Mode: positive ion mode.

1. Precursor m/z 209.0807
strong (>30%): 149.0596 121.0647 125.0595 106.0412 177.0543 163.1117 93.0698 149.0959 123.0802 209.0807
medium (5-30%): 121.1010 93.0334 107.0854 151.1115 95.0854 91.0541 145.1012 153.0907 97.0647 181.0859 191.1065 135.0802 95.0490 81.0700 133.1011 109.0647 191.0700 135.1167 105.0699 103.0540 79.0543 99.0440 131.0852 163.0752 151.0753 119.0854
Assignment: The ion is C11H13O4+. RT = 229 s.
Assigned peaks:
  m/z 79.0543 C6H7+
  m/z 81.0700 C6H9+
  m/z 91.0541 C7H7+
  m/z 93.0334 C6H5O+
  m/z 93.0698 C7H9+
  m/z 95.0490 C6H7O+
  m/z 95.0854 C7H11+
  m/z 97.0647 C6H9O+
  m/z 99.0440 C5H7O2+
  m/z 103.0540 C8H7+
  m/z 105.0699 C8H9+
  m/z 106.0412 C7H6O+•
  m/z 107.0854 C8H11+
  m/z 109.0647 C7H9O+
  m/z 119.0854 C9H11+ (loss of C2H2O4)
  m/z 121.0647 C8H9O+ (loss of C3H4O3)
  m/z 121.1010 C9H13+ (loss of C2O4)
  m/z 123.0802 C8H11O+ (loss of C3H2O3)
  m/z 125.0595 C7H9O2+ (loss of C4H4O2)
  m/z 131.0852 C10H11+ (loss of CH2O4)
  m/z 149.0596 C9H9O2+ (loss of C2H4O2)
  m/z 151.0753 C9H11O2+ (loss of C2H2O2)
  m/z 153.0907 C9H13O2+ (loss of C2O2)
  m/z 163.0752 C10H11O2+ (loss of CH2O2)
  m/z 177.0543 C10H9O3+ (loss of CH4O)
  m/z 181.0859 C10H13O3+ (loss of CO)
  m/z 191.0700 C11H11O3+ (loss of H2O)
  m/z 209.0807 C11H13O4+ precursor

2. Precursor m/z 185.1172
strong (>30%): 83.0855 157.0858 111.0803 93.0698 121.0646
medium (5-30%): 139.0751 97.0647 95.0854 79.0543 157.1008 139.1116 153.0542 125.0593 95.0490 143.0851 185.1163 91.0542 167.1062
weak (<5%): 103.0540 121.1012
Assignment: Likely formula C10H16O3 ([M+H]+, ion C10H17O3+). RT = 232 s.
Assigned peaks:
  m/z 79.0543 C6H7+
  m/z 83.0855 C6H11+
  m/z 91.0542 C7H7+ (loss of C3H10O3)
  m/z 93.0698 C7H9+ (loss of C3H8O3)
  m/z 95.0490 C6H7O+ (loss of C4H10O2)
  m/z 95.0854 C7H11+ (loss of C3H6O3)
  m/z 97.0647 C6H9O+ (loss of C4H8O2)
  m/z 103.0540 C8H7+ (loss of C2H10O3)
  m/z 111.0803 C7H11O+ (loss of C3H6O2)
  m/z 121.0646 C8H9O+ (loss of C2H8O2)
  m/z 121.1012 C9H13+ (loss of CH2O2 + H2O)
  m/z 125.0593 C7H9O2+ (loss of C3H8O)
  m/z 139.0751 C8H11O2+ (loss of C2H6O)
  m/z 139.1116 C9H15O+ (loss of CH2O2)
  m/z 157.0858 C8H13O3+ (loss of C2H4)
  m/z 167.1062 C10H15O2+ (loss of H2O)
  m/z 185.1163 C10H17O3+ precursor

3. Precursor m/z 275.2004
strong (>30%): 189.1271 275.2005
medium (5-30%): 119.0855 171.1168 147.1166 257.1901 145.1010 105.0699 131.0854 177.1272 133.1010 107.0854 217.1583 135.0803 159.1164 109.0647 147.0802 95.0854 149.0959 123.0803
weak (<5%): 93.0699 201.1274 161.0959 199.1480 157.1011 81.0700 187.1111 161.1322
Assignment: The ion is C18H27O2+. May be an in-source fragment. RT = 226 s.
Assigned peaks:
  m/z 81.0700 C6H9+
  m/z 93.0699 C7H9+
  m/z 95.0854 C7H11+
  m/z 105.0699 C8H9+
  m/z 107.0854 C8H11+
  m/z 109.0647 C7H9O+
  m/z 119.0855 C9H11+
  m/z 123.0803 C8H11O+
  m/z 131.0854 C10H11+
  m/z 133.1010 C10H13+
  m/z 145.1010 C11H13+
  m/z 147.0802 C10H11O+
  m/z 147.1166 C11H15+
  m/z 149.0959 C10H13O+
  m/z 157.1011 C12H13+
  m/z 159.1164 C12H15+
  m/z 161.0959 C11H13O+
  m/z 161.1322 C12H17+
  m/z 171.1168 C13H15+
  m/z 177.1272 C12H17O+ (loss of C6H10O)
  m/z 187.1111 C13H15O+ (loss of C5H12O)
  m/z 189.1271 C13H17O+ (loss of C5H10O)
  m/z 199.1480 C15H19+ (loss of C3H8O2)
  m/z 201.1274 C14H17O+ (loss of C4H10O)
  m/z 217.1583 C15H21O+ (loss of C3H6O)
  m/z 257.1901 C18H25O+ (loss of H2O)
  m/z 275.2005 C18H27O2+ precursor

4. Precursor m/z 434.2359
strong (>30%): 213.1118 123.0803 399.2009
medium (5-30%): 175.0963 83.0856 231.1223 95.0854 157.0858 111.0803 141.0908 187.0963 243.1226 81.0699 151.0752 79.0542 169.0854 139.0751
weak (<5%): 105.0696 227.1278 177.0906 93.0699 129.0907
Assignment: Likely formula C20H32O9 ([M+NH4]+, ion C20H36NO9+). RT = 230 s.
Assigned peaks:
  m/z 79.0542 C6H7+
  m/z 81.0699 C6H9+
  m/z 83.0856 C6H11+
  m/z 93.0699 C7H9+
  m/z 95.0854 C7H11+
  m/z 105.0696 C8H9+
  m/z 111.0803 C7H11O+
  m/z 123.0803 C8H11O+
  m/z 129.0907 C7H13O2+
  m/z 139.0751 C8H11O2+
  m/z 141.0908 C8H13O2+
  m/z 151.0752 C9H11O2+
  m/z 157.0858 C8H13O3+
  m/z 169.0854 C9H13O3+
  m/z 175.0963 C8H15O4+
  m/z 177.0906 C11H13O2+
  m/z 187.0963 C9H15O4+
  m/z 213.1118 C11H17O4+
  m/z 227.1278 C12H19O4+
  m/z 231.1223 C11H19O5+
  m/z 243.1226 C12H19O5+
  m/z 399.2009 C20H31O8+ (loss of H2O + NH3)

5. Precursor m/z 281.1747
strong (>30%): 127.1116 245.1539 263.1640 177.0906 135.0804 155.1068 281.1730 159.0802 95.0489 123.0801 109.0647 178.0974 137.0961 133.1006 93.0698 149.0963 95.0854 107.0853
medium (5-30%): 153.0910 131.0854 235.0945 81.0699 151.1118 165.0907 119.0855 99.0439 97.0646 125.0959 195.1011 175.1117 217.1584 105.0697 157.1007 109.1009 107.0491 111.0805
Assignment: The ion is C16H25O4+. RT = 230 s.
Assigned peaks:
  m/z 81.0699 C6H9+
  m/z 93.0698 C7H9+
  m/z 95.0489 C6H7O+
  m/z 95.0854 C7H11+
  m/z 97.0646 C6H9O+
  m/z 99.0439 C5H7O2+
  m/z 105.0697 C8H9+
  m/z 107.0491 C7H7O+
  m/z 107.0853 C8H11+
  m/z 109.0647 C7H9O+
  m/z 109.1009 C8H13+
  m/z 111.0805 C7H11O+
  m/z 119.0855 C9H11+
  m/z 123.0801 C8H11O+
  m/z 127.1116 C8H15O+
  m/z 131.0854 C10H11+
  m/z 133.1006 C10H13+
  m/z 137.0961 C9H13O+
  m/z 149.0963 C10H13O+
  m/z 151.1118 C10H15O+
  m/z 153.0910 C9H13O2+
  m/z 155.1068 C9H15O2+
  m/z 165.0907 C10H13O2+
  m/z 175.1117 C12H15O+
  m/z 177.0906 C11H13O2+
  m/z 195.1011 C11H15O3+ (loss of C5H10O)
  m/z 217.1584 C15H21O+ (loss of CH2O2 + H2O)
  m/z 245.1539 C16H21O2+ (loss of 2 H2O)
  m/z 263.1640 C16H23O3+ (loss of H2O)
  m/z 281.1730 C16H25O4+ precursor

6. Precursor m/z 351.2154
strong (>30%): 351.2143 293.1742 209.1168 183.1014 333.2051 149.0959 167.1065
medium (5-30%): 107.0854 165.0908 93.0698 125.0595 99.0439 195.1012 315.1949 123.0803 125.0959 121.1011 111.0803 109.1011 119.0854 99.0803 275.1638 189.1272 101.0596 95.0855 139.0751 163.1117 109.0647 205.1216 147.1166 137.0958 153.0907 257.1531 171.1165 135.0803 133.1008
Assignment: The ion is C20H31O5+. RT = 233 s.
Assigned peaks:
  m/z 93.0698 C7H9+
  m/z 95.0855 C7H11+
  m/z 99.0439 C5H7O2+
  m/z 99.0803 C6H11O+
  m/z 101.0596 C5H9O2+
  m/z 107.0854 C8H11+
  m/z 109.0647 C7H9O+
  m/z 109.1011 C8H13+
  m/z 111.0803 C7H11O+
  m/z 119.0854 C9H11+
  m/z 121.1011 C9H13+
  m/z 123.0803 C8H11O+
  m/z 125.0595 C7H9O2+
  m/z 133.1008 C10H13+
  m/z 137.0958 C9H13O+
  m/z 139.0751 C8H11O2+
  m/z 147.1166 C11H15+
  m/z 149.0959 C10H13O+
  m/z 153.0907 C9H13O2+
  m/z 163.1117 C11H15O+
  m/z 165.0908 C10H13O2+
  m/z 167.1065 C10H15O2+
  m/z 171.1165 C13H15+
  m/z 183.1014 C10H15O3+
  m/z 189.1272 C13H17O+
  m/z 195.1012 C11H15O3+
  m/z 205.1216 C13H17O2+
  m/z 209.1168 C12H17O3+
  m/z 257.1531 C17H21O2+ (loss of C3H10O3)
  m/z 275.1638 C17H23O3+ (loss of C3H8O2)
  m/z 293.1742 C17H25O4+ (loss of C3H6O)
  m/z 315.1949 C20H27O3+ (loss of 2 H2O)
  m/z 333.2051 C20H29O4+ (loss of H2O)
  m/z 351.2143 C20H31O5+ precursor

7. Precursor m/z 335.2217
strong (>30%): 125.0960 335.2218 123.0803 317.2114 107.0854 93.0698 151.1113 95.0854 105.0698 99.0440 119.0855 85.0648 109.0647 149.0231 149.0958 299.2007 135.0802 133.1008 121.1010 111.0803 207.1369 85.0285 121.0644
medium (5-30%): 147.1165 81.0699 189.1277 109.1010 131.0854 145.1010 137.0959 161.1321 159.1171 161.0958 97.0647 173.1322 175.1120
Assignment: The ion is C20H31O4+. RT = 226 s.
Assigned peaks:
  m/z 81.0699 C6H9+
  m/z 85.0285 C4H5O2+
  m/z 85.0648 C5H9O+
  m/z 93.0698 C7H9+
  m/z 95.0854 C7H11+
  m/z 97.0647 C6H9O+
  m/z 99.0440 C5H7O2+
  m/z 105.0698 C8H9+
  m/z 107.0854 C8H11+
  m/z 109.0647 C7H9O+
  m/z 109.1010 C8H13+
  m/z 111.0803 C7H11O+
  m/z 119.0855 C9H11+
  m/z 121.0644 C8H9O+
  m/z 121.1010 C9H13+
  m/z 123.0803 C8H11O+
  m/z 131.0854 C10H11+
  m/z 133.1008 C10H13+
  m/z 137.0959 C9H13O+
  m/z 145.1010 C11H13+
  m/z 147.1165 C11H15+
  m/z 149.0231 C8H5O3+
  m/z 149.0958 C10H13O+
  m/z 151.1113 C10H15O+
  m/z 159.1171 C12H15+
  m/z 161.0958 C11H13O+
  m/z 161.1321 C12H17+
  m/z 173.1322 C13H17+
  m/z 175.1120 C12H15O+
  m/z 189.1277 C13H17O+
  m/z 207.1369 C13H19O2+
  m/z 299.2007 C20H27O2+ (loss of 2 H2O)
  m/z 317.2114 C20H29O3+ (loss of H2O)
  m/z 335.2218 C20H31O4+ precursor

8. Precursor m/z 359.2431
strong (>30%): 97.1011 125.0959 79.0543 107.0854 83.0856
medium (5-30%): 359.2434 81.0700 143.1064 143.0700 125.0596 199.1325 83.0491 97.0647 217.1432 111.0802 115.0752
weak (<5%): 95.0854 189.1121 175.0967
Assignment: Precursor ion composition C19H35O6+; no structure assigned. RT = 237 s.
Assigned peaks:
  m/z 79.0543 C6H7+
  m/z 81.0700 C6H9+
  m/z 83.0491 C5H7O+
  m/z 83.0856 C6H11+
  m/z 95.0854 C7H11+
  m/z 97.0647 C6H9O+
  m/z 97.1011 C7H13+
  m/z 107.0854 C8H11+
  m/z 111.0802 C7H11O+
  m/z 115.0752 C6H11O2+
  m/z 125.0596 C7H9O2+
  m/z 143.0700 C7H11O3+
  m/z 143.1064 C8H15O2+
  m/z 175.0967 C8H15O4+
  m/z 189.1121 C9H17O4+
  m/z 199.1325 C11H19O3+
  m/z 217.1432 C11H21O4+
  m/z 359.2434 C19H35O6+ precursor

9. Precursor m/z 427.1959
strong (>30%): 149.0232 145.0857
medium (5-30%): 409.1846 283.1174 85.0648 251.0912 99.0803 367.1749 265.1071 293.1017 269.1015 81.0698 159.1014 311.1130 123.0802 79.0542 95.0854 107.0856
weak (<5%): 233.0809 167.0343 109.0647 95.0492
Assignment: Likely formula C21H30O9 ([M+H]+, ion C21H31O9+). RT = 237 s.
Assigned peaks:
  m/z 79.0542 C6H7+
  m/z 81.0698 C6H9+
  m/z 85.0648 C5H9O+
  m/z 95.0492 C6H7O+
  m/z 95.0854 C7H11+
  m/z 99.0803 C6H11O+
  m/z 107.0856 C8H11+
  m/z 109.0647 C7H9O+
  m/z 123.0802 C8H11O+
  m/z 145.0857 C7H13O3+
  m/z 149.0232 C8H5O3+
  m/z 159.1014 C8H15O3+
  m/z 167.0343 C8H7O4+
  m/z 233.0809 C13H13O4+
  m/z 251.0912 C13H15O5+
  m/z 265.1071 C14H17O5+
  m/z 269.1015 C13H17O6+
  m/z 283.1174 C14H19O6+
  m/z 293.1017 C15H17O6+
  m/z 311.1130 C15H19O7+
  m/z 367.1749 C19H27O7+ (loss of C2H4O2)
  m/z 409.1846 C21H29O8+ (loss of H2O)

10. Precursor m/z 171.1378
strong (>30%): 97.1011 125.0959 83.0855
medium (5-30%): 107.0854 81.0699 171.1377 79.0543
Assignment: The ion is C10H19O2+. RT = 239 s.
Assigned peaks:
  m/z 79.0543 C6H7+ (loss of C4H12O2)
  m/z 81.0699 C6H9+ (loss of C4H10O2)
  m/z 83.0855 C6H11+ (loss of C4H8O2)
  m/z 97.1011 C7H13+ (loss of C3H6O2)
  m/z 107.0854 C8H11+ (loss of C2H8O2)
  m/z 171.1377 C10H19O2+ precursor

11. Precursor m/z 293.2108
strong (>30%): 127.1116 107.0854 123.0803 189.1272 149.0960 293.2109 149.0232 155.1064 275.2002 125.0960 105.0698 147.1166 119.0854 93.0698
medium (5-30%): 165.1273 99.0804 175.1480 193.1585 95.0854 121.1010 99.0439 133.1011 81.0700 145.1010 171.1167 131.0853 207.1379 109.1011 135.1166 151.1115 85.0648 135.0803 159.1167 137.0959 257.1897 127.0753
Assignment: The ion is C18H29O3+. May be an in-source fragment. RT = 222 s.
Assigned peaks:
  m/z 81.0700 C6H9+
  m/z 85.0648 C5H9O+
  m/z 93.0698 C7H9+
  m/z 95.0854 C7H11+
  m/z 99.0439 C5H7O2+
  m/z 99.0804 C6H11O+
  m/z 105.0698 C8H9+
  m/z 107.0854 C8H11+
  m/z 109.1011 C8H13+
  m/z 119.0854 C9H11+
  m/z 121.1010 C9H13+
  m/z 123.0803 C8H11O+
  m/z 127.0753 C7H11O2+
  m/z 127.1116 C8H15O+
  m/z 131.0853 C10H11+
  m/z 133.1011 C10H13+
  m/z 135.1166 C10H15+
  m/z 137.0959 C9H13O+
  m/z 145.1010 C11H13+
  m/z 147.1166 C11H15+
  m/z 149.0960 C10H13O+
  m/z 151.1115 C10H15O+
  m/z 155.1064 C9H15O2+
  m/z 159.1167 C12H15+
  m/z 165.1273 C11H17O+
  m/z 175.1480 C13H19+
  m/z 189.1272 C13H17O+
  m/z 193.1585 C13H21O+
  m/z 207.1379 C13H19O2+ (loss of C5H10O)
  m/z 257.1897 C18H25O+ (loss of 2 H2O)
  m/z 275.2002 C18H27O2+ (loss of H2O)
  m/z 293.2109 C18H29O3+ precursor

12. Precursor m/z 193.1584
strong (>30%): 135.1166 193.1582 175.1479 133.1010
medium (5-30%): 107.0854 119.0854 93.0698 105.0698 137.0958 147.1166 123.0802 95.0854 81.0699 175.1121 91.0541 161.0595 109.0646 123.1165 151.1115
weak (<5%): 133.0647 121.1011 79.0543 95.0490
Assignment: Likely formula C13H20O ([M+H]+, ion C13H21O+). RT = 234 s.
Assigned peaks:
  m/z 79.0543 C6H7+
  m/z 81.0699 C6H9+
  m/z 91.0541 C7H7+
  m/z 93.0698 C7H9+
  m/z 95.0490 C6H7O+ (loss of C7H14)
  m/z 95.0854 C7H11+ (loss of C6H10O)
  m/z 105.0698 C8H9+ (loss of C5H12O)
  m/z 107.0854 C8H11+ (loss of C5H10O)
  m/z 109.0646 C7H9O+ (loss of C6H12)
  m/z 119.0854 C9H11+ (loss of C4H10O)
  m/z 121.1011 C9H13+ (loss of C4H8O)
  m/z 123.0802 C8H11O+ (loss of C5H10)
  m/z 123.1165 C9H15+ (loss of C4H6O)
  m/z 133.1010 C10H13+ (loss of C3H8O)
  m/z 135.1166 C10H15+ (loss of C3H6O)
  m/z 137.0958 C9H13O+ (loss of C4H8)
  m/z 147.1166 C11H15+ (loss of C2H6O)
  m/z 151.1115 C10H15O+ (loss of C3H6)
  m/z 175.1479 C13H19+ (loss of H2O)
  m/z 193.1582 C13H21O+ precursor
Structure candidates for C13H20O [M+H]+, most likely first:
  Ionone, CC(=O)C=CC1C(C)=CCCC1(C)C (0.10)
  1-(3-methyl-6-prop-1-en-2-ylcyclohex-2-en-1-yl)propan-2-one, C=C(C)C1CCC(C)=CC1CC(C)=O (0.05)
  pseudoionone, CC(=O)C=CC=C(C)CCC=C(C)C (0.04)
  not listed (0.81)

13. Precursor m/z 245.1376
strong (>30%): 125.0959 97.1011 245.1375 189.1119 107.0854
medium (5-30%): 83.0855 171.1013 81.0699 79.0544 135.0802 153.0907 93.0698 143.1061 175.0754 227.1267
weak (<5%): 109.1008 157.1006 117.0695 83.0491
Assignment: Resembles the [M+H]+ spectrum of Diethyl 2-methyl-3-oxosuccinate (CCOC(=O)C(=O)C(C)C(=O)OCC, m/z 203.0914); the precursor differs by +C3H6. That gives C12H20O5 ([M+H]+). Treat the relationship as a lead only. RT = 236 s.
Assigned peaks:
  m/z 79.0544 C6H7+
  m/z 81.0699 C6H9+
  m/z 83.0855 C6H11+
  m/z 93.0698 C7H9+
  m/z 97.1011 C7H13+
  m/z 107.0854 C8H11+
  m/z 109.1008 C8H13+
  m/z 153.0907 C9H13O2+ (loss of C3H8O3)
  m/z 171.1013 C9H15O3+ (loss of C3H6O2)
  m/z 189.1119 C9H17O4+ (loss of C3H4O)
  m/z 245.1375 C12H21O5+ precursor

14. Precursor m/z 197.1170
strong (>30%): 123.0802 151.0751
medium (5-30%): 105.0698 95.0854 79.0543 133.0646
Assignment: The ion is C11H17O3+. RT = 245 s.
Assigned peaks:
  m/z 79.0543 C6H7+
  m/z 95.0854 C7H11+
  m/z 105.0698 C8H9+ (loss of C3H8O3)
  m/z 123.0802 C8H11O+ (loss of C3H6O2)
  m/z 133.0646 C9H9O+ (loss of C2H8O2)
  m/z 151.0751 C9H11O2+ (loss of C2H6O)

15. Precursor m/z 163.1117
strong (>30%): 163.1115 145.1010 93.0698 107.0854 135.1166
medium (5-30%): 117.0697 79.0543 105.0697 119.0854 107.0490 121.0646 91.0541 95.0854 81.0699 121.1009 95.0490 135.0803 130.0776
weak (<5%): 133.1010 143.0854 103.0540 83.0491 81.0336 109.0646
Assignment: The ion is C11H15O+. RT = 222 s.
Assigned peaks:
  m/z 79.0543 C6H7+ (loss of C5H8O)
  m/z 81.0336 C5H5O+ (loss of C6H10)
  m/z 81.0699 C6H9+ (loss of C5H6O)
  m/z 83.0491 C5H7O+ (loss of C6H8)
  m/z 91.0541 C7H7+ (loss of C4H8O)
  m/z 93.0698 C7H9+ (loss of C4H6O)
  m/z 95.0490 C6H7O+ (loss of C5H8)
  m/z 95.0854 C7H11+ (loss of C4H4O)
  m/z 103.0540 C8H7+ (loss of C3H8O)
  m/z 105.0697 C8H9+ (loss of C3H6O)
  m/z 107.0490 C7H7O+ (loss of C4H8)
  m/z 107.0854 C8H11+ (loss of C3H4O)
  m/z 109.0646 C7H9O+ (loss of C4H6)
  m/z 117.0697 C9H9+ (loss of C2H6O)
  m/z 119.0854 C9H11+ (loss of C2H4O)
  m/z 121.0646 C8H9O+ (loss of C3H6)
  m/z 121.1009 C9H13+ (loss of C2H2O)
  m/z 130.0776 C10H10+•
  m/z 133.1010 C10H13+ (loss of CH2O)
  m/z 135.1166 C10H15+ (loss of CO)
  m/z 145.1010 C11H13+ (loss of H2O)
  m/z 163.1115 C11H15O+ precursor

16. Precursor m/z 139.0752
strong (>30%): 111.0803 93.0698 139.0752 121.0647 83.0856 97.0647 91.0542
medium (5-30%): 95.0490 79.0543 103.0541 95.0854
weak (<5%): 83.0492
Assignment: The ion is C8H11O2+. RT = 233 s.
Assigned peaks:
  m/z 79.0543 C6H7+ (loss of C2H4O2)
  m/z 83.0492 C5H7O+ (loss of C3H4O)
  m/z 83.0856 C6H11+ (loss of C2O2)
  m/z 91.0542 C7H7+ (loss of CH4O2)
  m/z 93.0698 C7H9+ (loss of CH2O2)
  m/z 95.0490 C6H7O+ (loss of C2H4O)
  m/z 95.0854 C7H11+ (loss of CO2)
  m/z 97.0647 C6H9O+ (loss of C2H2O)
  m/z 103.0541 C8H7+ (loss of 2 H2O)
  m/z 111.0803 C7H11O+ (loss of CO)
  m/z 121.0647 C8H9O+ (loss of H2O)
  m/z 139.0752 C8H11O2+ precursor

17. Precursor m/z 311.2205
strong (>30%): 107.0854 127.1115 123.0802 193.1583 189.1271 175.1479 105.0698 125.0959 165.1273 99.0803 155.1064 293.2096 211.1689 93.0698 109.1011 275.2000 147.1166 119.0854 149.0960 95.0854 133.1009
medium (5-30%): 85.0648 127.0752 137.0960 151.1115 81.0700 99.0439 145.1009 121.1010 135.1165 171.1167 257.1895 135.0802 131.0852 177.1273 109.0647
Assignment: The ion is C18H31O4+. May be an in-source fragment. RT = 222 s.
Assigned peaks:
  m/z 81.0700 C6H9+
  m/z 85.0648 C5H9O+
  m/z 93.0698 C7H9+
  m/z 95.0854 C7H11+
  m/z 99.0439 C5H7O2+
  m/z 99.0803 C6H11O+
  m/z 105.0698 C8H9+
  m/z 107.0854 C8H11+
  m/z 109.0647 C7H9O+
  m/z 109.1011 C8H13+
  m/z 119.0854 C9H11+
  m/z 121.1010 C9H13+
  m/z 123.0802 C8H11O+
  m/z 127.0752 C7H11O2+
  m/z 127.1115 C8H15O+
  m/z 131.0852 C10H11+
  m/z 133.1009 C10H13+
  m/z 135.1165 C10H15+
  m/z 137.0960 C9H13O+
  m/z 145.1009 C11H13+
  m/z 147.1166 C11H15+
  m/z 149.0960 C10H13O+
  m/z 151.1115 C10H15O+
  m/z 155.1064 C9H15O2+
  m/z 165.1273 C11H17O+
  m/z 171.1167 C13H15+
  m/z 175.1479 C13H19+
  m/z 177.1273 C12H17O+
  m/z 193.1583 C13H21O+
  m/z 211.1689 C13H23O2+
  m/z 257.1895 C18H25O+ (loss of 3 H2O)
  m/z 275.2000 C18H27O2+ (loss of 2 H2O)
  m/z 293.2096 C18H29O3+ (loss of H2O)

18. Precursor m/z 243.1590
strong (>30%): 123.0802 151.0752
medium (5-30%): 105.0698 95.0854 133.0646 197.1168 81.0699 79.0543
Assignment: Likely formula C13H22O4 ([M+H]+, ion C13H23O4+). RT = 244 s.
Assigned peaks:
  m/z 79.0543 C6H7+
  m/z 81.0699 C6H9+
  m/z 95.0854 C7H11+
  m/z 105.0698 C8H9+
  m/z 123.0802 C8H11O+
  m/z 133.0646 C9H9O+
  m/z 197.1168 C11H17O3+ (loss of C2H6O)

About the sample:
Source given for the study: Homo sapiens
Instrument: Q Exactive
Preparation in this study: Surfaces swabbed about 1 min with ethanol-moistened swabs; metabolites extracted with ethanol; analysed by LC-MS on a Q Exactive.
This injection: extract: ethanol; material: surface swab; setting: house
Project: Homechem LCMS data
